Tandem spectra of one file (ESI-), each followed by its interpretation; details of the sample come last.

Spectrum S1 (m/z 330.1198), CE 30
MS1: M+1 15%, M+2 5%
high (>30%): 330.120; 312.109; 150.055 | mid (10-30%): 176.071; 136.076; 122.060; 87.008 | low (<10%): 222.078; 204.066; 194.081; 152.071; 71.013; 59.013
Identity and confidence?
C14H20NO8-; most likely C14H21NO8 as [M-H]-. No structure assigned. Class: Pyridines and derivatives. Eluted at 7.1 min.
Peaks:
330.120 precursor
204.066 C11H10NO3-
194.081 C10H12NO3-
176.071 C10H10NO2-
152.071 C8H10NO2-
150.055 C8H8NO2-
136.076 C8H10NO-
122.060 C7H8NO-
87.008 C3H3O3-
71.013 C3H3O2-
59.013 C2H3O2-
Ranked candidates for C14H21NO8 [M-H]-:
Pyridoxine + O-Hex, Cc1ncc(COC2OC(CO)C(O)C(O)C2O)c(CO)c1O, p=0.26
Cc1ncc(COC2(CO)OC(CO)C(O)C2O)c(CO)c1O, p=0.12
Cc1ncc(COCC2OC(O)C(O)C(O)C2O)c(CO)c1O, p=0.07
not listed, p=0.55

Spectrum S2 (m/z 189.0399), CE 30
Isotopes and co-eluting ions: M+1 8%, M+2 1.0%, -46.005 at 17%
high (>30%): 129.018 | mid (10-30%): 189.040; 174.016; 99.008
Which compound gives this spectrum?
Ion formula C7H9O6-; adduct and structure open. Eluted at 7.1 min.
Peaks:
189.040 precursor
174.016 C6H6O6-•
129.018 C5H5O4- (loss of C2H4O2)
99.008 C4H3O3- (loss of C3H6O3)

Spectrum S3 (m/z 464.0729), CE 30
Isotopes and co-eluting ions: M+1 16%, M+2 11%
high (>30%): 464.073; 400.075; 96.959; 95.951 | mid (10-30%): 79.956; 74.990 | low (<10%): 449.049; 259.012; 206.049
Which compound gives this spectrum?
C14H27NO10S3, seen as [M-H]-. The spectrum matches (Methylsulfinyl)hexyl glucosinolate, C[S+]([O-])CCCCCCC(=NOS(=O)(=O)O)SC1OC(CO)C(O)C(O)C1O (MSI level 2). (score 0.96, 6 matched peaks). Eluted at 7.2 min.
Peaks:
464.073 precursor
96.959 HO4S- hydrogen sulfate
74.990 C2H3OS-

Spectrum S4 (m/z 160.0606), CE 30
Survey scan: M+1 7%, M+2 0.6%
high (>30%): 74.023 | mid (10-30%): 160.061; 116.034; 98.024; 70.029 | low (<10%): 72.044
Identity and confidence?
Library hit: CC(O)=NC(C(=O)O)C(C)O; C6H11NO4; [M-H]-. Stereochemistry is not determined. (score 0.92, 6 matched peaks). Eluted at 7.3 min.
Peaks:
160.061 precursor
116.034 C4H6NO3- (loss of C2H4O)
98.024 C4H4NO2- (loss of C2H6O2)
74.023 C2H4NO2- glycinate
72.044 C3H6NO- (loss of C3H4O3)
70.029 C3H4NO- (loss of C3H6O3)

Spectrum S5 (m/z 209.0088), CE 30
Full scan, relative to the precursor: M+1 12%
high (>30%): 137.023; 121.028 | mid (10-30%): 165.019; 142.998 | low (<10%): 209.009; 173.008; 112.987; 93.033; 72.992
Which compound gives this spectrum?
C9H5O6-; most likely C9H6O6 as [M-H]-. No structure assigned. Eluted at 7.3 min.
Peaks:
209.009 precursor
165.019 C8H5O4- (loss of CO2)
142.998 C5H3O5- (loss of C4H2O)
137.023 C7H5O3- (loss of C2O3)
121.028 C7H5O2- (loss of C2O4)
93.033 C6H5O-
72.992 C2HO3-
Ranked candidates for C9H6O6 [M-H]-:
Trimesic acid, O=C(O)c1cc(C(=O)O)cc(C(=O)O)c1, p=0.17
1,2,4-Benzenetricarboxylic acid, O=C(O)c1ccc(C(=O)O)c(C(=O)O)c1, p=0.10
5-[(E)-2-carboxyethenyl]-6-oxopyran-2-carboxylic acid, O=C(O)C=Cc1ccc(C(=O)O)oc1=O, p=0.07
Hemimellitic acid, O=C(O)c1cccc(C(=O)O)c1C(=O)O, p=0.05
not listed, p=0.61

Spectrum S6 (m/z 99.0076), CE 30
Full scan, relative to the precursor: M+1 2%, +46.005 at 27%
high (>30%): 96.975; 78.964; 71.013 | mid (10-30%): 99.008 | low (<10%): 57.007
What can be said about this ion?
Ion formula C4H3O3-; adduct and structure open. Eluted at 7.4 min.
Peaks:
99.008 precursor
71.013 C3H3O2- (loss of CO)

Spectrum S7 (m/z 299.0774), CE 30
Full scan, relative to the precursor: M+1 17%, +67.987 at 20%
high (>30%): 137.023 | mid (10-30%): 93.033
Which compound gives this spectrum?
C13H15O8-; most likely C13H16O8 as [M-H]-. No structure assigned. Eluted at 7.5 min.
Peaks:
137.023 C7H5O3-
93.033 C6H5O-
Ranked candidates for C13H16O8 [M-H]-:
Benzoic acid + 1O, O-Hex, O=C(O)c1ccc(OC2OC(CO)C(O)C(O)C2O)cc1, p=0.15
not listed, p=0.85

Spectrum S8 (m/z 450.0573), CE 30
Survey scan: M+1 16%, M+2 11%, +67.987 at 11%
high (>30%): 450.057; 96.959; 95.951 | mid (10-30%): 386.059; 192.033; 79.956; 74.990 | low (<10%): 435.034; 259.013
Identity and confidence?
(Methylsulfinyl)pentyl glucosinolate, C13H25NO10S3, [M-H]-, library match (level 2). SMILES CS(=O)CCCCCC(=NOS(=O)(=O)O)SC1OC(CO)C(O)C(O)C1O. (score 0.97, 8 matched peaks). Eluted at 7.5 min.
Peaks:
450.057 precursor
259.013 C7H15O4S3-
192.033 C6H10NO4S-
96.959 HO4S- hydrogen sulfate
74.990 C2H3OS-

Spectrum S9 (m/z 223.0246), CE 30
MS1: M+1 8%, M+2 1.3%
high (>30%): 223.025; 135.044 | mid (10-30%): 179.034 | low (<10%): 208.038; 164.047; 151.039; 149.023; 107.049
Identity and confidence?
C10H7O6-; most likely C10H8O6 as [M-H]-. No structure assigned. Eluted at 7.5 min.
Peaks:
223.025 precursor
179.034 C9H7O4- (loss of CO2)
151.039 C8H7O3- (loss of C2O3)
149.023 C8H5O3- (loss of C2H2O3)
135.044 C8H7O2- (loss of C2O4)
107.049 C7H7O-
Ranked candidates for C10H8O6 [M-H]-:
O=C1OC(=O)C2CC3C(=O)OC(=O)C3CC12, p=0.17
CC12C(=O)OC(=O)C1C1(C)C(=O)OC(=O)C21, p=0.09
Herbaric acid, O=C(O)CC1OC(=O)c2c(O)cc(O)cc21, p=0.05
CC12C(=O)OC(=O)C1CC1C(=O)OC(=O)C12, p=0.03
not listed, p=0.66

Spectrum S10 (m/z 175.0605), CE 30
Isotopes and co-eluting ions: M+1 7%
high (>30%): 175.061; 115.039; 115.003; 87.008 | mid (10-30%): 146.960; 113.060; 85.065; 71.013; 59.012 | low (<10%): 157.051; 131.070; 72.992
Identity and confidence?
Level 3: related to the [M-H]- ion of Malic acid, O=C(O)CC(O)C(=O)O, with +C3H6 (+42.0470 Da). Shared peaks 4, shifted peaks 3. Likely C7H12O5, observed as [M-H]-. The formula is firmer than the structure. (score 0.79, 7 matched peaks). Eluted at 7.5 min.
Peaks:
175.061 precursor
131.070 C6H11O3- (loss of CO2)
115.039 C5H7O3- (loss of C2H4O2)
115.003 C4H3O4- (loss of C3H8O)
113.060 C6H9O2- (loss of CH2O3)
87.008 C3H3O3- (loss of C4H8O2)
85.065 C5H9O- (loss of C2H2O4)
72.992 C2HO3-
71.013 C3H3O2-
59.012 C2H3O2-

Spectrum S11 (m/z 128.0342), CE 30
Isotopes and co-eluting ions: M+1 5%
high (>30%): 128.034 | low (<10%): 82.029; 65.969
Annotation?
Ion formula C5H6NO3-; adduct and structure open. Eluted at 7.5 min.
Peaks:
128.034 precursor
82.029 C4H4NO- (loss of CH2O2)

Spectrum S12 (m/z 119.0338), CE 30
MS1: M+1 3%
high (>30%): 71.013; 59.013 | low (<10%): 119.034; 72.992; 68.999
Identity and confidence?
Ion formula C4H7O4-; adduct and structure open. Eluted at 7.6 min.
Peaks:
119.034 precursor
72.992 C2HO3- (loss of C2H6O)
71.013 C3H3O2- (loss of CH4O2)
59.013 C2H3O2- (loss of C2H4O2)

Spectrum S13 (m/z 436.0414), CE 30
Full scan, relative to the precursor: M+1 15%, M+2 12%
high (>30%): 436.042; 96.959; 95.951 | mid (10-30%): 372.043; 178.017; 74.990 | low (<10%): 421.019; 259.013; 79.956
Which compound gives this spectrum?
[M-H]- of Glucoraphanin (C12H23NO10S3); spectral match. CS(=O)CCCCC(=NOS(=O)(=O)O)SC1OC(CO)C(O)C(O)C1O A positional isomer or stereoisomer could give the same spectrum. Belongs to Organic oxygen compounds / Organooxygen compounds. Eluted at 7.6 min.
Peaks:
436.042 precursor
178.017 C5H8NO4S-
96.959 HO4S- hydrogen sulfate
74.990 C2H3OS-

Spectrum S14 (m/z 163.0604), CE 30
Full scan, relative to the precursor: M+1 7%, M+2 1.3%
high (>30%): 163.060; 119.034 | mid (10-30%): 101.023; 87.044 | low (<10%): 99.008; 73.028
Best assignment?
Ion formula probably C6H11O5-. Eluted at 7.6 min.
Peaks:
163.060 precursor
119.034 C4H7O4- (loss of C2H4O)
101.023 C4H5O3- (loss of C2H6O2)
99.008 C4H3O3- (loss of C2H8O2)
87.044 C4H7O2- (loss of C2H4O3)
73.028 C3H5O2- (loss of C3H6O3)

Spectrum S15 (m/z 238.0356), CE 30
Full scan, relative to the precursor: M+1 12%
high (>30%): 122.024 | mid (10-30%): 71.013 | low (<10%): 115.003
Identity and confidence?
C10H8NO6-; most likely C10H9NO6 as [M-H]-. No structure assigned. Eluted at 7.6 min.
Peaks:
122.024 C6H4NO2-
115.003 C4H3O4-
71.013 C3H3O2-

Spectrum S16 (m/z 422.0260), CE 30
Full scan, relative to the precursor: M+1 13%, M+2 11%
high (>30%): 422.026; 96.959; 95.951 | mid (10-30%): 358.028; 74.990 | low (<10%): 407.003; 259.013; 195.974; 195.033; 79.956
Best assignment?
Putatively Glucoiberin (C11H21NO10S3, [M-H]-): C(CC(=NOS(=O)(=O)O)SC1OC(CO)C(O)C(O)C1O)CS(C)=O Stereochemistry is not determined. Eluted at 7.6 min.
Peaks:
422.026 precursor
195.974 C4H6NO4S2-
96.959 HO4S- hydrogen sulfate
74.990 C2H3OS-

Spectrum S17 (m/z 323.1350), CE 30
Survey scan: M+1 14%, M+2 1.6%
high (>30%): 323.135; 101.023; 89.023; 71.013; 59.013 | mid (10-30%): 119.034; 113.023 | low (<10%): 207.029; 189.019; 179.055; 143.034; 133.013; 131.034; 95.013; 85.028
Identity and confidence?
No confident match or formula. Eluted at 7.6 min.

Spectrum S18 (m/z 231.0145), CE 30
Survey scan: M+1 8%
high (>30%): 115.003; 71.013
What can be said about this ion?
Ion formula C8H7O8-; adduct and structure open. Eluted at 7.6 min.
Peaks:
115.003 C4H3O4-
71.013 C3H3O2-

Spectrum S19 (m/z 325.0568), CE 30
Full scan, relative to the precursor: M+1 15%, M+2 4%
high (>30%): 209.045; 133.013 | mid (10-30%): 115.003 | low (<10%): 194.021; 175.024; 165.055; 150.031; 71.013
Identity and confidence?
Ion formula C14H13O9-; adduct and structure open. Class: Cinnamic acids and derivatives. Eluted at 7.6 min.
Peaks:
175.024 C6H7O6-
133.013 C4H5O5-
115.003 C4H3O4-
71.013 C3H3O2-

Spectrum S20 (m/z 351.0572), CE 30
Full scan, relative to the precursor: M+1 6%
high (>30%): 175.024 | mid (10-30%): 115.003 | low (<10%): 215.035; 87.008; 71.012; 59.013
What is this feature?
Ion formula C12H15O12-; adduct and structure open. Eluted at 7.6 min.
Peaks:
175.024 C6H7O6-
115.003 C4H3O4-
87.008 C3H3O3-
71.012 C3H3O2-
59.013 C2H3O2-

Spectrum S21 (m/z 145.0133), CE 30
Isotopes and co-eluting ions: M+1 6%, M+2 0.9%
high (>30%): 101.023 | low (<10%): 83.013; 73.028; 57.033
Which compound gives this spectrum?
Ion formula C5H5O5-; adduct and structure open. Eluted at 7.7 min.
Peaks:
101.023 C4H5O3- (loss of CO2)
83.013 C4H3O2- (loss of CH2O3)
73.028 C3H5O2- (loss of C2O3)
57.033 C3H5O- (loss of C2O4)

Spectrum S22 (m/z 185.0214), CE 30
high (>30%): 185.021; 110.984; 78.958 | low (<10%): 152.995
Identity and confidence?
Ion formula C4H10O6P-; adduct and structure open. Class: Organic phosphoric acids and derivatives. Eluted at 7.7 min.
Peaks:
185.021 precursor
152.995 C3H6O5P- (loss of CH4O)
110.984 CH4O4P- (loss of C3H6O2)
78.958 O3P-

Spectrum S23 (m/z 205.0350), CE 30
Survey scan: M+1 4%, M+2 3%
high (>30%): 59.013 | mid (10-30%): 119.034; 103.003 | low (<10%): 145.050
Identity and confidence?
C7H9O7-; most likely C7H10O7 as [M-H]-. No structure assigned. Eluted at 7.8 min.
Peaks:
119.034 C4H7O4- (loss of C3H2O3)
103.003 C3H3O4-
59.013 C2H3O2-

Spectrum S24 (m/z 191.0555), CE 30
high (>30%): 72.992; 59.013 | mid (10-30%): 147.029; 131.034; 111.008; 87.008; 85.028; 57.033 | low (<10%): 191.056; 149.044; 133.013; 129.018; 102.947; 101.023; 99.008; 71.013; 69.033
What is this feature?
Ion formula C7H11O6-; adduct and structure open. Eluted at 7.9 min.
Peaks:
191.056 precursor
149.044 C5H9O5- (loss of C2H2O)
147.029 C5H7O5- (loss of C2H4O)
133.013 C4H5O5- (loss of C3H6O)
131.034 C5H7O4- (loss of C2H4O2)
129.018 C5H5O4- (loss of C2H6O2)
111.008 C5H3O3- (loss of C2H8O3)
101.023 C4H5O3- (loss of C3H6O3)
99.008 C4H3O3- (loss of C3H8O3)
87.008 C3H3O3-
85.028 C4H5O2-
72.992 C2HO3-
71.013 C3H3O2-
59.013 C2H3O2-
57.033 C3H5O-

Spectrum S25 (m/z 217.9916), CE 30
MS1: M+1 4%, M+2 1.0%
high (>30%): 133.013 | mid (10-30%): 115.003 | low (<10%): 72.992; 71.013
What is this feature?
No confident match or formula. Eluted at 7.9 min.

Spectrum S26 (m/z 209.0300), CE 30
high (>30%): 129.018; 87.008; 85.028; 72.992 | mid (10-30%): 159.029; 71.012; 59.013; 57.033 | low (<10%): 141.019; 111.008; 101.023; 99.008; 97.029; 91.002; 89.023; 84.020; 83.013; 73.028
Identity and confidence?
Ion formula C6H9O8-; adduct and structure open. Eluted at 8.0 min.
Peaks:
129.018 C5H5O4- (loss of CH4O4)
111.008 C5H3O3- (loss of CH6O5)
101.023 C4H5O3-
99.008 C4H3O3-
91.002 C2H3O4-
89.023 C3H5O3-
87.008 C3H3O3-
85.028 C4H5O2-
83.013 C4H3O2-
72.992 C2HO3-
71.012 C3H3O2-
59.013 C2H3O2-
57.033 C3H5O-

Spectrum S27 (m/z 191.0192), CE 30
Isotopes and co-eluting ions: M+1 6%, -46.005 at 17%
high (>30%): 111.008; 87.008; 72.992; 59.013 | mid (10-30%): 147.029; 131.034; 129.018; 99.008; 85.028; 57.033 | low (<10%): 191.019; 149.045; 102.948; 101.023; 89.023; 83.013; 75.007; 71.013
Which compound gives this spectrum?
Ion formula C6H7O7-; adduct and structure open. Eluted at 8.0 min.
Peaks:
191.019 precursor
147.029 C5H7O5- (loss of CO2)
129.018 C5H5O4- (loss of CH2O3)
111.008 C5H3O3- (loss of CH4O4)
101.023 C4H5O3- (loss of C2H2O4)
99.008 C4H3O3- (loss of C2H4O4)
87.008 C3H3O3-
85.028 C4H5O2-
75.007 C2H3O3-
72.992 C2HO3-
71.013 C3H3O2-
59.013 C2H3O2-
57.033 C3H5O-

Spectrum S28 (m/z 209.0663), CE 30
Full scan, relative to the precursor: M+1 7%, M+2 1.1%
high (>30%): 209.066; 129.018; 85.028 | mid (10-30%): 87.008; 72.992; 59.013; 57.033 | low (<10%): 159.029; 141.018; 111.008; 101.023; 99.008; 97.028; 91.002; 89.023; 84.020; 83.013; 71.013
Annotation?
C7H13O7-; most likely C7H14O7 as [M-H]-. No structure assigned. Eluted at 8.0 min.
Peaks:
209.066 precursor
159.029 C6H7O5- (loss of CH6O2)
141.018 C6H5O4- (loss of CH8O3)
129.018 C5H5O4- (loss of C2H8O3)
111.008 C5H3O3- (loss of C2H10O4)
99.008 C4H3O3-
91.002 C2H3O4-
89.023 C3H5O3-
87.008 C3H3O3-
85.028 C4H5O2-
83.013 C4H3O2-
72.992 C2HO3-
71.013 C3H3O2-
59.013 C2H3O2-
57.033 C3H5O-
Ranked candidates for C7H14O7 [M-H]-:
2,4,5,6-tetrahydroxy-3-methoxyhexanoic acid, COC(C(O)C(=O)O)C(O)C(O)CO (in silico), p=0.12
COC(CO)C(O)C(O)C(O)C(=O)O (in silico), p=0.03
not listed, p=0.85

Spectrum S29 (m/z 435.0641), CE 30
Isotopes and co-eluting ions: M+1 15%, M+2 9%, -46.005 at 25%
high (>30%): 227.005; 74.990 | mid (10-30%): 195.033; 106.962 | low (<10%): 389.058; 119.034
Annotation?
Ion formula C13H23O12S2-; adduct and structure open. Eluted at 8.0 min.
Peaks:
195.033 C6H11O5S-
119.034 C4H7O4-
106.962 C2H3OS2-
74.990 C2H3OS-

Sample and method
Organism or sample type: Arabidopsis thaliana
Acquired on: Thermo Q Exactive HF hybrid Orbitrap
Preparation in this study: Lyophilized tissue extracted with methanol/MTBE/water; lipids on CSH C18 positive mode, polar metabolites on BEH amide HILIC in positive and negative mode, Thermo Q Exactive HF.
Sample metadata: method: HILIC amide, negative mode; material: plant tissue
Study: Arabidopsis Nit1 knockout metabolomics
